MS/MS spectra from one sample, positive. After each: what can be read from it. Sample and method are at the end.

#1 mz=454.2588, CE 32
+++ > 50 %: 454.2586 [C27H36NO5+ (precursor)]
++ 10–50 %: 256.1337 [C16H18NO2+]
+ ≤ 10 %: 408.2528 [C26H34NO3+ loss of CH2O2],210.1285 [C15H16N+],242.1167,294.1479,436.2525,105.0692 [C8H9+],206.1175 [C12H16NO2+],208.8851,129.0701 [C10H9+],71.0855 [C5H11+],196.1122 [C14H14N+],120.0807 [C8H10N+],325.8095,348.2292 [C21H32O4+•],308.9320,91.0535 [C7H7+],297.8083,99.0803 [C6H11O+],310.2150,131.0851 [C10H11+]
Call: The ion is C27H36NO5+. RT = 709 s

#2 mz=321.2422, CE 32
+++ > 50 %: 303.2321 [C20H31O2+ loss of H2O],321.2428 [C20H33O3+ (precursor)]
++ 10–50 %: 109.1013 [C8H13+],67.0544 [C5H7+],95.0856 [C7H11+],285.2216 [C20H29O+ loss of 2 H2O],81.0696 [C6H9+],205.1587 [C14H21O+],133.1008 [C10H13+],131.0858 [C10H11+],187.1470,119.0854 [C9H11+],147.1169 [C11H15+],105.0699 [C8H9+],107.0856 [C8H11+]
+ ≤ 10 %: 93.0698 [C7H9+],121.1009 [C9H13+],173.1323 [C13H17+],145.1011 [C11H13+],99.0807 [C6H11O+],159.1172 [C12H15+],175.1469
Call: The ion is C20H33O3+. RT = 712 s

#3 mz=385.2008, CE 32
+++ > 50 %: 385.2009 [C23H29O5+ (precursor)]
++ 10–50 %: 367.1903 [C23H27O4+ loss of H2O],349.1801 [C23H25O3+ loss of 2 H2O],283.1334 [C18H19O3+],321.1864 [C22H25O2+ loss of CH2O2 + H2O],253.1230 [C17H17O2+],339.1951 [C22H27O3+ loss of CH2O2],353.1728,69.0701 [C5H9+],265.1223 [C18H17O2+]
+ ≤ 10 %: 331.1693 [C23H23O2+ loss of 3 H2O],303.1758,301.1451,269.1160,261.1118 [C15H17O4+],271.1370,225.1323,81.0699 [C6H9+],237.1368,187.0763 [C12H11O2+],181.1005 [C14H13+],251.1010
Call: The ion is C23H29O5+. RT = 689 s

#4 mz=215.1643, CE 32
+++ > 50 %: 95.0857 [C7H11+],81.0701 [C6H9+],147.1170 [C11H15+ loss of CH8O3]
++ 10–50 %: 165.1277 [C11H17O+ loss of CH6O2],85.0648 [C5H9O+],67.0544 [C5H7+],183.1383 [C11H19O2+ loss of CH4O],182.9416,168.9253,123.1168 [C9H15+ loss of C3H8O3],69.0699 [C5H9+],99.0808 [C6H11O+],71.0496 [C4H7O+],119.0856 [C9H11+ loss of C3H12O3],200.9491,121.1011 [C9H13+ loss of C3H10O3],137.1331 [C10H17+ loss of C2H6O3],201.1491 [C11H21O3+ loss of CH2],105.0706 [C8H9+],182.9030,84.9600
+ ≤ 10 %: 159.0809
Call: Ion C12H23O3+, likely [M+H]+ of C12H22O3; structure open. RT = 690 s

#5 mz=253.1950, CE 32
+++ > 50 %: 253.1955 [C19H25+ (precursor)]
++ 10–50 %: 197.1326 [C15H17+ loss of C4H8]
+ ≤ 10 %: 171.1164 [C13H15+ loss of C6H10],157.1011 [C12H13+ loss of C7H12],159.1175 [C12H15+ loss of C7H10],145.1007 [C11H13+],183.1167 [C14H15+ loss of C5H10],211.1483 [C16H19+ loss of C3H6],84.9592,81.0697 [C6H9+],185.1339,143.0858 [C11H11+],238.9456,225.1644 [C17H21+ loss of C2H4],147.1171 [C11H15+],121.1007 [C9H13+],169.1009 [C13H13+ loss of C6H12],131.0854 [C10H11+],107.0854 [C8H11+],155.0858 [C12H11+ loss of C7H14],95.0856 [C7H11+],105.0700 [C8H9+]
Call: The ion is C19H25+. RT = 697 s

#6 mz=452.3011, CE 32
+++ > 50 %: 434.2904 [C25H40NO5+ loss of H2O]
++ 10–50 %: 170.0822 [C8H12NO3+],263.2012 [C17H27O2+],416.2828
+ ≤ 10 %: 161.0957 [C11H13O+],124.0753 [C7H10NO+],133.1022 [C10H13+],302.7939,227.1775,144.1012 [C7H14NO2+],93.0697 [C7H9+],81.0707 [C6H9+],142.0855 [C7H12NO2+],161.1324 [C12H17+],245.1927
Call: The ion is C25H42NO6+. RT = 694 s

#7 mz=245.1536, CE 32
+++ > 50 %: 245.1534 [C16H21O2+ (precursor)]
++ 10–50 %: 217.1590 [C15H21O+ loss of CO],105.0700 [C8H9+],147.0807 [C10H11O+ loss of C6H10O],203.1432 [C14H19O+ loss of C2H2O],161.1325 [C12H17+ loss of C4H4O2],161.0963 [C11H13O+ loss of C5H8O],133.0650 [C9H9O+]
+ ≤ 10 %: 119.0856 [C9H11+],95.0856 [C7H11+],151.0757 [C9H11O2+ loss of C7H10],91.0544 [C7H7+],175.1483 [C13H19+ loss of C3H2O2],189.0908 [C12H13O2+ loss of C4H8],149.0603 [C9H9O2+ loss of C7H12],185.1326 [C14H17+ loss of C2H4O2],129.0704 [C10H9+],135.0804 [C9H11O+],183.9127,161.0603 [C10H9O2+ loss of C6H12],121.0653 [C8H9O+],143.0854 [C11H11+]
Call: The ion is C16H21O2+. RT = 700 s

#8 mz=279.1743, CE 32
+++ > 50 %: 279.1741 [C20H23O+ (precursor)]
++ 10–50 %: 261.1638 [C20H21+ loss of H2O]
+ ≤ 10 %: 195.1169 [C15H15+ loss of C5H8O],181.1008 [C14H13+ loss of C6H10O],235.1492 [C18H19+ loss of C2H4O],169.1013 [C13H13+],219.1168 [C17H15+ loss of C3H8O],183.1169 [C14H15+ loss of C6H8O],149.0231,251.1871,197.0956 [C14H13O+ loss of C6H10],199.1113 [C14H15O+ loss of C6H8],211.1122 [C15H15O+ loss of C5H8],185.0962 [C13H13O+ loss of C7H10],223.1085,167.0847 [C13H11+],145.1014 [C11H13+],197.1332 [C15H17+ loss of C5H6O],131.0853 [C10H11+],179.0857 [C14H11+],193.1017 [C15H13+ loss of C5H10O],237.1264
Call: The ion is C20H23O+. RT = 695 s

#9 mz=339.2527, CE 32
+++ > 50 %: 303.2319 [C20H31O2+ loss of 2 H2O]
++ 10–50 %: 109.1012 [C8H13+],67.0543 [C5H7+],321.2433 [C20H33O3+ loss of H2O],95.0858 [C7H11+],187.1480,205.1586 [C14H21O+],285.2218 [C20H29O+ loss of 3 H2O],107.0858 [C8H11+],147.1165 [C11H15+],105.0701 [C8H9+],81.0700 [C6H9+],161.1332 [C12H17+],71.0859 [C5H11+],133.1013 [C10H13+],93.0698 [C7H9+],99.0805 [C6H11O+],277.2177,119.0862 [C9H11+],121.1011 [C9H13+],79.0541 [C6H7+],145.1012 [C11H13+]
Call: The ion is C20H35O4+. RT = 712 s

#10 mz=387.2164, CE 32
+++ > 50 %: 369.2061 [C23H29O4+ loss of H2O],387.2191 [C23H31O5+ (precursor)]
++ 10–50 %: 355.1875,351.1957 [C23H27O3+ loss of 2 H2O],323.2010 [C22H27O2+ loss of CH2O2 + H2O],341.2132,253.1197,369.1161
+ ≤ 10 %: 225.1278 [C16H17O+],255.1378 [C17H19O2+],285.1473,93.0697 [C7H9+],305.1888,271.1314,333.1848 [C23H25O2+ loss of 3 H2O],81.0696 [C6H9+],185.0951,327.1583 [C20H23O4+ loss of C3H8O],197.1324 [C15H17+],131.0857 [C10H11+],169.0999,69.0695 [C5H9+]
Call: The ion is C23H31O5+. RT = 697 s

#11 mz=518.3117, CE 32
+++ > 50 %: 500.3002 [C29H42NO6+ loss of H2O]
++ 10–50 %: 265.2157 [C17H29O2+],81.0699 [C6H9+],95.0857 [C7H11+],67.0546 [C5H7+],454.2967 [C28H40NO4+ loss of CH2O2 + H2O],208.0964 [C11H14NO3+],109.1013 [C8H13+]
+ ≤ 10 %: 123.1170 [C9H15+],132.8434,137.1334 [C10H17+],229.1952 [C17H25+],234.0750,87.1113,163.1134
Call: Best ion formula, uncertain: C29H44NO7+. RT = 693 s

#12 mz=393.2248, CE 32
+++ > 50 %: 393.2254 [C20H34NaO6+ (precursor)]
+ ≤ 10 %: 207.1003 [C10H16NaO3+],375.1429,235.0948 [C11H16NaO4+],375.2286,209.1172 [C12H17O3+]
Call: Ion C20H34NaO6+, likely [M+Na]+ of C20H34O6; structure open. RT = 695 s

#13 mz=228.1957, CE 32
+++ > 50 %: 95.0856 [C7H11+],175.1484 [C13H19+ loss of 2 H2O + NH3],109.1014 [C8H13+],193.1590 [C13H21O+ loss of H2O + NH3]
++ 10–50 %: 81.0699 [C6H9+],83.0855 [C6H11+],97.1012 [C7H13+],228.1945 [C13H26NO2+ (precursor)],133.1014 [C10H13+ loss of C3H13NO2],67.0544 [C5H7+],69.0700 [C5H9+],119.0855 [C9H11+],211.1699 [C13H23O2+ loss of NH3],55.0545 [C4H7+],151.1479 [C11H19+ loss of C2H7NO2],147.1177 [C11H15+ loss of C2H11NO2],123.1162 [C9H15+]
+ ≤ 10 %: 111.0807 [C7H11O+],93.0700 [C7H9+],137.0963,149.1331 [C11H17+ loss of C2H9NO2],97.0649 [C6H9O+]
Call: The ion is C13H26NO2+. Likely class: Fatty Acyls. RT = 713 s

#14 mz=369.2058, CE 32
+++ > 50 %: 369.2086 [C23H29O4+ (precursor)]
++ 10–50 %: 351.1962 [C23H27O3+ loss of H2O],253.1229 [C17H17O2+],323.2027
+ ≤ 10 %: 81.0700 [C6H9+],341.2148,225.1308,95.0859 [C7H11+],255.1398,161.1336 [C12H17+],197.1345,131.0854 [C10H11+],69.0700 [C5H9+],271.1318,333.1831,229.1227 [C15H17O2+],93.0697 [C7H9+],173.0603 [C11H9O2+],175.0780,91.0546 [C7H7+],211.1113 [C15H15O+],183.1173 [C14H15+]
Call: The ion is C23H29O4+. RT = 697 s

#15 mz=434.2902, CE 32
+++ > 50 %: 434.2901 [C25H40NO5+ (precursor)]
+ ≤ 10 %: 388.2846 [C24H38NO3+ loss of CH2O2],208.1332 [C12H18NO2+],194.1180 [C11H16NO2+],162.1276 [C11H16N+],416.2803 [C25H38NO4+ loss of H2O],148.1118 [C10H14N+],334.1992,188.1434 [C13H18N+],274.1755,234.1490 [C14H20NO2+],262.2219,370.2716,99.0809 [C6H11O+],71.0858 [C5H11+],143.0857 [C11H11+],72.0807 [C4H10N+],317.2128,157.1013 [C12H13+],108.0803 [C7H10N+],320.1902,207.1244
Call: The ion is C25H40NO5+. RT = 690 s

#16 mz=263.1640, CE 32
+++ > 50 %: 263.1633 [C16H23O3+ (precursor)],245.1536 [C16H21O2+ loss of H2O]
++ 10–50 %: 235.1694 [C15H23O2+ loss of CO],121.0650 [C8H9O+],217.1589 [C15H21O+ loss of CH2O2],147.0806 [C10H11O+],105.0699 [C8H9+],99.0804 [C6H11O+],203.1430 [C14H19O+ loss of C2H4O2],71.0857 [C5H11+]
+ ≤ 10 %: 93.0702 [C7H9+],161.0964 [C11H13O+],161.1327 [C12H17+],119.0858 [C9H11+],133.0654 [C9H9O+],149.0601 [C9H9O2+],175.1483 [C13H19+ loss of C3H4O3],165.0915 [C10H13O2+ loss of C6H10O],135.0804 [C9H11O+],95.0857 [C7H11+],91.0544 [C7H7+],151.0754 [C9H11O2+]
Call: The ion is C16H23O3+. RT = 699 s

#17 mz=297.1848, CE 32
+++ > 50 %: 297.1848 [C20H25O2+ (precursor)]
++ 10–50 %: 279.1743 [C20H23O+ loss of H2O],213.1274 [C15H17O+ loss of C5H8O]
+ ≤ 10 %: 195.1172 [C15H15+],261.1638 [C20H21+ loss of 2 H2O],169.1010 [C13H13+],181.1018 [C14H13+],183.1170 [C14H15+],251.1843,237.1710,201.1273 [C14H17O+ loss of C6H8O],145.1015 [C11H13+],253.1588 [C18H21O+ loss of C2H4O],143.0848 [C11H11+],155.0853 [C12H11+],131.0857 [C10H11+],185.0959 [C13H13O+],269.1931,171.1166 [C13H15+],185.1332 [C14H17+],199.1112 [C14H15O+ loss of C6H10O],283.0295
Call: The ion is C20H25O2+. RT = 701 s

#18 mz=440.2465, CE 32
+++ > 50 %: 148.0428 [C5H10NO2S+],301.2160 [C20H29O2+],275.2007 [C18H27O2+],440.2465 [C23H38NO5S+ (precursor)]
++ 10–50 %: 422.2362 [C23H36NO4S+ loss of H2O],131.0859 [C10H11+],283.2051 [C20H27O+],257.1902 [C18H25O+],131.0162 [C5H7O2S+],132.0116 [C4H6NO2S+],102.0371 [C4H8NS+],171.1168 [C13H15+],81.0699 [C6H9+],145.1016 [C11H13+],117.0698 [C9H9+],335.2031 [C20H31O2S+],157.1019 [C12H13+],105.0703 [C8H9+],199.1112 [C14H15O+]
+ ≤ 10 %: 88.0395 [C3H6NO2+],143.0859 [C11H11+],187.1116 [C13H15O+]
Call: The ion is C23H38NO5S+. RT = 710 s

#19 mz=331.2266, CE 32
+++ > 50 %: 299.2013 [C20H27O2+ loss of CH4O]
++ 10–50 %: 331.2247 [C21H31O3+ (precursor)],281.1891,171.1169 [C13H15+],201.1278 [C14H17O+],81.0699 [C6H9+],313.1790,271.2084,219.1400,131.0854 [C10H11+],143.0860 [C11H11+]
+ ≤ 10 %: 157.1026,107.0854 [C8H11+],145.1011 [C11H13+],93.0701 [C7H9+],95.0854 [C7H11+],183.1179 [C14H15+],91.0543 [C7H7+],159.1170 [C12H15+],185.1329 [C14H17+],119.0856 [C9H11+],187.1113 [C13H15O+]
Call: The ion is C21H31O3+. RT = 711 s

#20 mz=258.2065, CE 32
+++ > 50 %: 226.1803 [C13H24NO2+ loss of CH4O]
++ 10–50 %: 163.1479 [C12H19+ loss of C2H9NO3],180.1749 [C12H22N+ loss of C2H6O3]
+ ≤ 10 %: 181.1585 [C12H21O+ loss of C2H7NO2],81.0700 [C6H9+],173.1336,95.0857 [C7H11+],121.1019 [C9H13+],83.0854 [C6H11+],107.0857 [C8H11+],208.1697 [C13H22NO+ loss of CH6O2],198.1865,97.1014 [C7H13+],258.2069 [C14H28NO3+ (precursor)],243.9332,93.0703,97.0655,84.9604,212.9474,67.0548,69.0702,125.0970
Call: Ion C14H28NO3+, likely [M+H]+ of C14H27NO3; structure open. Likely class: Fatty Acyls. RT = 703 s.
Candidates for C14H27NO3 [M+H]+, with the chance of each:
- 0.09 COC(=O)CCCCCCCCCCCC(N)=O (in silico)
- 0.03 14-amino-14-oxotetradecanoic acid, NC(=O)CCCCCCCCCCCCC(=O)O (in silico)
- 0.88 something else

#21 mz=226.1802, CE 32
+++ > 50 %: 226.1802 [C13H24NO2+ (precursor)],180.1747 [C12H22N+ loss of CH2O2]
++ 10–50 %: 163.1481 [C12H19+ loss of CH5NO2],83.0856 [C6H11+],81.0699 [C6H9+],95.0856 [C7H11+],97.1013 [C7H13+],107.0857 [C8H11+],121.1012 [C9H13+],198.1852,181.1585 [C12H21O+ loss of CH3NO],208.1695
+ ≤ 10 %: 173.1326,69.0700 [C5H9+],93.0700 [C7H9+],55.0545 [C4H7+],111.0805 [C7H11O+],97.0648 [C6H9O+],124.1120 [C8H14N+],67.0544 [C5H7+],100.0759 [C5H10NO+],57.0701 [C4H9+]
Call: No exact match. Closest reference: FA 13:1;O2 ([M+H-H2O]+ 227.1642), shifted by -0.9840 (+HN -O). Ion formula C13H24NO2+. The link is tentative. Co-elutes with scan 20, which gives this ion as a fragment: possibly formed in the source. RT = 703 s

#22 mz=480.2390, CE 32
+++ > 50 %: 315.1927 [C18H28NaO3+]
++ 10–50 %: 462.2307,200.1434 [C14H18N+],341.2081 [C20H30NaO3+],375.1965 [C20H32NaO3S+],435.2184 [C22H36NaO5S+ loss of CH3NO],419.2244 [C22H36NaO4S+ loss of CH3NO2],246.1488 [C15H20NO2+]
+ ≤ 10 %: 418.2385 [C22H37NNaO3S+ loss of CH2O3],189.1508,353.1993 [C16H33O6S+],401.2142,323.2003 [C22H27O2+],132.0809 [C9H10N+],190.1608,366.2405,359.2176,434.2715,310.1450,297.1368,121.0645,417.2076
Call: Ion C23H39NNaO6S+, likely [M+Na]+ of C23H39NO6S; structure open. RT = 711 s

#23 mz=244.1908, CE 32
+++ > 50 %: 226.1802 [C13H24NO2+ loss of H2O]
++ 10–50 %: 180.1749 [C12H22N+ loss of CH2O2 + H2O],163.1481 [C12H19+ loss of CH7NO3]
+ ≤ 10 %: 208.1693 [C13H22NO+ loss of 2 H2O],83.0856 [C6H11+],81.0700 [C6H9+],198.1854 [C12H24NO+ loss of CH2O2],95.0856 [C7H11+],181.1585 [C12H21O+ loss of CH5NO2],107.0856 [C8H11+],121.1013 [C9H13+],97.1016,173.1327,93.0699,111.0808
Call: Ion C13H26NO3+, likely [M+H]+ of C13H25NO3; structure open. Likely class: Fatty Acyls. RT = 703 s.
Candidates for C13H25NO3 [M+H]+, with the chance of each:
- 0.21 13-amino-13-oxotridecanoic acid, NC(=O)CCCCCCCCCCCC(=O)O (in silico)
- 0.79 something else

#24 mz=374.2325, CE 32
+++ > 50 %: 374.2324 [C22H32NO4+ (precursor)]
++ 10–50 %: 191.0944 [C11H13NO2+•],247.1569 [C15H21NO2+•],204.1019 [C12H14NO2+]
+ ≤ 10 %: 190.0864 [C11H12NO2+],177.0785 [C10H11NO2+•],248.1653 [C15H22NO2+],176.0704 [C10H10NO2+],151.0616,356.2191,218.1173 [C13H16NO2+],202.1588 [C14H20N+],139.0633 [C7H9NO2+•],144.0820,328.2316,138.0564,145.0894,205.1113,357.2068 [C22H29O4+ loss of NH3],158.0978,132.0822,131.0730
Call: Best ion formula, uncertain: C22H32NO4+. RT = 711 s

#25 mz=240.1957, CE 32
+++ > 50 %: 180.1749 [C12H22N+ loss of C2H4O2],226.1800 [C13H24NO2+ loss of CH2]
++ 10–50 %: 105.0337 [C7H5O+],208.1718,124.1123 [C8H14N+],138.1281 [C9H16N+],110.0964 [C7H12N+],181.9165
+ ≤ 10 %: 81.0697 [C6H9+],226.0455,163.1478 [C12H19+ loss of C2H7NO2],107.0854 [C8H11+],93.0697 [C7H9+],121.1015 [C9H13+],96.0805 [C6H10N+],95.0854 [C7H11+],190.1582,84.9592,180.2111,229.0006,72.9366,57.0705
Call: The ion is C14H26NO2+. RT = 704 s

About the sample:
Mass spectrometer: Thermo Q Exactive HF-X Orbitrap
Run type: pooled QC
Sample: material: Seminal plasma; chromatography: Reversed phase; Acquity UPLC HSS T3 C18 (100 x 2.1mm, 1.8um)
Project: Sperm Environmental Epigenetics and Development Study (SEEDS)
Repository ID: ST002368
